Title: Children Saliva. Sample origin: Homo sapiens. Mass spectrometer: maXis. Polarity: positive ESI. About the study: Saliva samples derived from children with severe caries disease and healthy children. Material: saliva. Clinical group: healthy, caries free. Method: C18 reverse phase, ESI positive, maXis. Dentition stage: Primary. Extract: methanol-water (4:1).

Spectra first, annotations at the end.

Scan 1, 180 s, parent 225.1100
195.0980 9 C9H16NaO3+ (loss of CH2O)
183.0516 13
165.0822 14
163.0729 100 C8H12NaO2+ (loss of C2H6O2)
113.0960 20 C7H13O+ (loss of C3H5NaO3)
Scan 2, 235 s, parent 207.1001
207.0980 28 precursor
178.0892 14
178.0059 5
177.1214 10
177.0874 100 C7H9N6+ (loss of CH2O)
Scan 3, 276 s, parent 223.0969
223.0985 5 precursor
179.0562 4
178.1013 3
178.0563 19
177.0541 88 C10H9O3+ (loss of C2H6O)
167.0383 4
150.0280 5
149.0223 100 C8H5O3+ (loss of C4H10O)
102.0104 4
Scan 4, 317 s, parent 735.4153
705.4025 5 C41H50FN8O2+ (loss of CH2O)
704.3873 27
703.3859 72 C41H48FN8O2+ (loss of CH4O)
675.3742 2
674.3748 9
673.3740 13 C40H46FN8O+ (loss of C2H6O2)
560.3224 3
502.1734 3
407.2271 7 C21H27N8O+
390.2166 4
389.2066 3
377.2110 10
361.2029 2
360.1985 11 C21H27FNO3+
359.2051 100
345.1965 3
331.2002 3
329.2003 3
315.2402 2
301.1594 4
284.1541 8
283.1523 67 C11H19N6O3+
268.0876 2
253.1404 9
208.1031 7
207.0980 56 C8H11N6O+
178.0856 4
177.0876 28 C7H9N6+
Scan 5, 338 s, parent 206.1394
206.1373 100 precursor
189.1242 9
188.9985 12
188.1274 17 C9H18NO3+ (loss of H2O)
170.1184 9 C9H16NO2+ (loss of 2 H2O)
165.1171 11
102.0553 16 C4H8NO2+ (loss of C5H12O2)
95.0471 5
Scan 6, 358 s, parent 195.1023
195.1016 89 precursor
179.1079 13
177.0918 100 C11H13O2+ (loss of H2O)
163.0996 7
163.0749 34 C10H11O2+ (loss of CH4O)
139.0052 2
135.1176 13
135.0453 20
Scan 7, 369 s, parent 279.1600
279.1605 8 precursor
223.0972 11 C12H15O4+ (loss of C4H8)
205.0892 9
167.0347 3
150.0272 12
149.0238 100 C8H5O3+ (loss of C8H18O)
111.1147 3
95.0870 2
Scan 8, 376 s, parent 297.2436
297.2410 15 precursor
280.2372 32
279.3485 7
279.2311 100 C18H31O2+ (loss of H2O)
261.2212 5 C18H29O+ (loss of 2 H2O)
258.2505 8
257.1472 6
251.2399 4
245.2195 5
240.1970 7
239.2334 6
233.2302 5
217.1949 6 C16H25+ (loss of C2H8O3)
210.1432 4
209.1531 11 C13H21O2+ (loss of C5H12O)
207.8729 6
195.1364 5
191.1408 5
184.1385 5
179.1764 6
178.1329 6
177.1267 6
169.1226 22 C10H17O2+ (loss of C8H16O)
165.1312 5
156.9778 4
153.1316 7
149.1144 8
127.1097 5
127.0770 9
124.1223 11
123.1191 5
122.1034 6
111.1152 7
95.0856 15 C7H11+
91.0556 10
81.0690 5 C6H9+
Scan 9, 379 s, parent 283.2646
283.2632 27 precursor
266.2499 9
265.2515 100 C18H33O+ (loss of H2O)
247.2458 36
242.2505 10
241.2189 10
223.2547 10
215.1507 9
213.1842 16 C13H25O2+ (loss of C5H10)
209.1837 11
199.1690 10 C12H23O2+ (loss of C6H12)
197.1497 10
195.1056 12
191.1792 16
185.1599 9
181.1547 13
177.1637 12
171.1401 12
167.1513 11
164.1485 9
155.1796 12 C11H23+ (loss of C7H12O2)
155.1044 9
153.1284 20 C10H17O+ (loss of C8H18O)
150.1378 10
149.1320 24 C11H17+ (loss of C7H18O2)
143.1037 9
139.1100 29
137.1329 12 C10H17+ (loss of C8H18O2)
127.1533 9
127.1116 13 C8H15O+ (loss of C10H20O)
125.1426 10
125.0960 33 C8H13O+ (loss of C10H22O)
111.0785 19
109.1037 14
101.0605 15 C5H9O2+ (loss of C13H26)
85.1037 11
Scan 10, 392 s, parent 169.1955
169.1973 10
130.0416 12
99.1206 15
86.1037 11
85.1011 100 C6H13+ (loss of C6H12)
Scan 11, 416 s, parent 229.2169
229.2158 100 precursor
212.2058 2
211.2079 3
206.9196 2
187.9629 2
186.9766 4
180.9904 1
169.1914 1
167.1409 1
164.9641 1
159.1417 1
153.1222 1
151.1491 2 C11H19+ (loss of C3H10O2)
145.1191 2
140.0538 2
139.1099 2
136.1102 2
132.1110 1
131.1047 2
129.0873 2
117.0907 3 C6H13O2+ (loss of C8H16)
115.0732 1
109.1466 2
109.0972 2
104.0763 1
103.0755 20 C5H11O2+ (loss of C9H18)
100.1236 1
99.1158 2 C7H15+ (loss of C7H14O2)
97.1030 2
89.0601 11
85.0987 6
83.0858 2 C6H11+ (loss of C8H18O2)
81.0723 2
Scan 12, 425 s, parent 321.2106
321.2130 7 precursor
280.2702 5
278.2437 9
169.1916 2
164.1207 5
155.1487 4
153.0215 36 C4H9O4S+ (loss of C12H24)
139.1093 6
139.0170 3
137.1318 10 C10H17+ (loss of C6H16O4S)
137.0030 8
136.0130 8
135.0101 100 C4H7O3S+ (loss of C12H26O)
120.9942 77 C3H5O3S+
113.1351 7
104.9344 9
102.9837 54 C3H3O2S+
99.1137 5
97.1007 7 C7H13+
85.1015 7 C6H13+
Scan 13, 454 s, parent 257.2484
257.2473 100 precursor
242.2175 1
239.2360 2 C16H31O+ (loss of H2O)
238.2307 1
219.2083 2
215.2015 1 C13H27O2+ (loss of C3H6)
201.1764 1
191.1783 1 C14H23+ (loss of C2H10O2)
188.1704 1
187.1680 3 C11H23O2+ (loss of C5H10)
181.1594 2
173.1538 2 C10H21O2+ (loss of C6H12)
159.1422 1
152.1181 1
150.1347 1
149.1317 1
145.1221 2 C8H17O2+ (loss of C8H16)
139.1088 1
129.0891 1
125.1336 1
125.0967 2 C8H13O+ (loss of C8H20O)
117.0908 2 C6H13O2+ (loss of C10H20)
111.0792 1
109.0990 1
103.0748 5 C5H11O2+ (loss of C11H22)
101.0589 1 C5H9O2+ (loss of C11H24)
99.1068 1
98.0634 1
97.0661 1
95.0848 1 C7H11+ (loss of C9H22O2)
89.0595 2
87.0436 1 C4H7O2+ (loss of C12H26)
85.0983 2
84.0568 1
83.0832 1
83.0497 1 C5H7O+ (loss of C11H26O)
Scan 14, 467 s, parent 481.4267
479.3659 5
479.3279 11
479.2697 37
447.0022 2
440.3156 2
312.1682 2
282.2776 3
282.2416 4
254.1074 3
243.2234 4
243.1202 2
242.2222 15
241.2174 65 C15H29O2+
227.0943 2
170.2001 9
169.1952 100 C12H25+
143.0510 2
127.1493 16
127.1152 3
114.1369 6
113.1330 42 C8H17+
100.1195 4
99.1164 56 C7H15+
93.0719 4
86.1045 4
85.1009 82 C6H13+
Scan 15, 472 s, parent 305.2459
305.2463 100 precursor
298.0753 2
266.2109 6
265.2135 42 C15H30NaO2+ (loss of C3H4)
228.9926 6
185.0462 6
102.9849 7
97.1014 8 C7H13+
Scan 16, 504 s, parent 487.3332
487.3322 100 precursor
485.3564 7
485.3160 3
472.4264 2
452.8140 2
446.3256 2
445.3226 4
439.3661 2
433.2750 3
432.2758 11
431.2711 55 C26H40O3P+ (loss of C4H8)
382.1761 3
377.2129 2
377.1679 3
376.2075 19
375.2068 58 C22H32O3P+ (loss of C8H16)
373.3521 3
341.3060 3
320.1486 11
319.1440 33 C18H24O3P+ (loss of C12H24)
264.1068 2
264.0844 3
263.0816 31 C14H16O3P+
240.1066 2
231.2100 2
225.9833 3
200.9802 2
168.1440 3
123.1140 3
121.0357 2
120.9950 2
115.0798 2
111.0569 3
109.0981 2
101.0593 2
83.0858 2
Scan 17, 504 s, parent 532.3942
488.3432 24 C30H49O3P+•
487.3358 88 C30H48O3P+ (loss of C2H7N)
486.2078 8
475.4997 6
475.3305 6 C29H48O3P+ (loss of C3H7N)
473.2958 6
451.7800 7
432.2731 28
431.2677 57 C26H40O3P+ (loss of C6H15N)
417.0662 7
402.2464 10
387.2556 7
380.2968 6
376.2139 18
375.2093 100 C22H32O3P+ (loss of C10H23N)
320.1423 16 C17H23NO3P+
319.1435 52 C18H24O3P+
311.2601 8
264.0788 7
263.0802 64
253.2505 9
207.2213 14
205.1931 6
187.0517 12 C8H12O3P+
177.0704 7 C14H9+
175.0189 6
151.1487 10 C11H19+
149.0814 6
137.1299 8
126.1332 10
125.1304 6
123.1160 7 C9H15+
109.1022 7
105.0047 10
100.1158 6
99.0802 11

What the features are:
1 (225.1100): Composition C10H18NaO4+; not identified further. Confidence 0.92.
2 (207.1001): Composition C8H11N6O+; not identified further. Possibly formed in the source.
3 (223.0969): C12H14O4, seen as [M+H]+. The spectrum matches Diethyl phthalate, CCOC(=O)c1ccccc1C(=O)OCC (MSI level 2).
4 (735.4153): Level 4: C42H51FN8O3 | [M+H]+.
5 (206.1394): Ion C9H20NO4+, likely [M+H]+ of C9H19NO4; structure open.
Structure candidates for C9H19NO4 [M+H]+, most likely first: Dexpanthenol, CC(C)(CO)C(O)C(=O)NCCCO (0.19) | CCCC(O)C1NC(CO)C(O)C1O (0.05) | none of these (0.76)
6 (195.1023): Composition C11H15O3+; not identified further. Confidence 0.99.
Structure candidates for C11H14O3 [M+H]+, most likely first: Zingerone, COc1cc(CCC(C)=O)ccc1O (0.19) | none of these (0.81)
7 (279.1600): Ion C16H23O4+, likely [M+H]+ of C16H22O4; structure open. Likely class: Benzene and substituted derivatives.
Structure candidates for C16H22O4 [M+H]+, most likely first: Dibutyl phthalate, CCCCOC(=O)c1ccccc1C(=O)OCCCC (0.12) | Diisobutyl phthalate, CC(C)COC(=O)c1ccccc1C(=O)OCC(C)C (0.04) | Octyl hydrogen phthalate, CCCCCCCCOC(=O)c1ccccc1C(=O)O (0.04) | none of these (0.80)
8 (297.2436): Composition C18H33O3+; not identified further. Confidence 0.99.
9 (283.2646): Composition C18H35O2+; not identified further.
Structure candidates for C18H34O2 [M+H]+, most likely first: 5-tetradecyloxolan-2-one, CCCCCCCCCCCCCCC1CCC(=O)O1 (0.07) | 11-octyl-oxacycloundecan-2-one, CCCCCCCCC1CCCCCCCCC(=O)O1 (0.03) | none of these (0.90)
10 (169.1955): Composition C12H25+; not identified further.
11 (229.2169): Ion C14H29O2+, likely [M+H]+ of C14H28O2; structure open. Likely class: Fatty Acyls.
Structure candidates for C14H28O2 [M+H]+, most likely first: Ethyl dodecanoate, CCCCCCCCCCCC(=O)OCC (0.46) | Dodecyl acetate, CCCCCCCCCCCCOC(C)=O (0.06) | Methyl tridecanoate, CCCCCCCCCCCCC(=O)OC (0.06) | none of these (0.42)
12 (321.2106): Ion C16H33O4S+, likely [M+H]+ of C16H32O4S; structure open.
13 (257.2484): Composition C16H33O2+; not identified further. Likely class: Fatty Acyls. Confidence 1.00.
14 (481.4267): Composition C30H57O4+; not identified further. Confidence 0.94.
15 (305.2459): Composition C18H34NaO2+; not identified further. Another ion of the same compound would help confirm this.
16 (487.3332): Ion C30H48O3P+, likely [M+H]+ of C30H47O3P; structure open. Confidence 0.92.
Structure candidates for C30H47O3P [M+H]+, most likely first: CCP(=O)(Oc1ccc(C(C)(C)C)cc1C(C)(C)C)Oc1ccc(C(C)(C)C)cc1C(C)(C)C (in silico) (0.08) | bis(2,4-ditert-butyl-6-methylphenyl) hydrogen phosphite, Cc1cc(C(C)(C)C)cc(C(C)(C)C)c1OP(O)Oc1c(C)cc(C(C)(C)C)cc1C(C)(C)C (0.06) | bis(2,4-ditert-butylphenyl) ethyl phosphite, CCOP(Oc1ccc(C(C)(C)C)cc1C(C)(C)C)Oc1ccc(C(C)(C)C)cc1C(C)(C)C (0.04) | bis(2,6-ditert-butyl-4-methylphenyl) hydrogen phosphite, Cc1cc(C(C)(C)C)c(OP(O)Oc2c(C(C)(C)C)cc(C)cc2C(C)(C)C)c(C(C)(C)C)c1 (0.04) | none of these (0.78)
17 (532.3942): Composition C32H55NO3P+; not identified further. Likely class: Benzene and substituted derivatives. Confidence 0.98.
Structure candidates for C32H51O3P [M+NH4]+, most likely first: Irgafos 38, CCOP(Oc1c(C)cc(C(C)(C)C)cc1C(C)(C)C)Oc1c(C)cc(C(C)(C)C)cc1C(C)(C)C (0.30) | none of these (0.70)
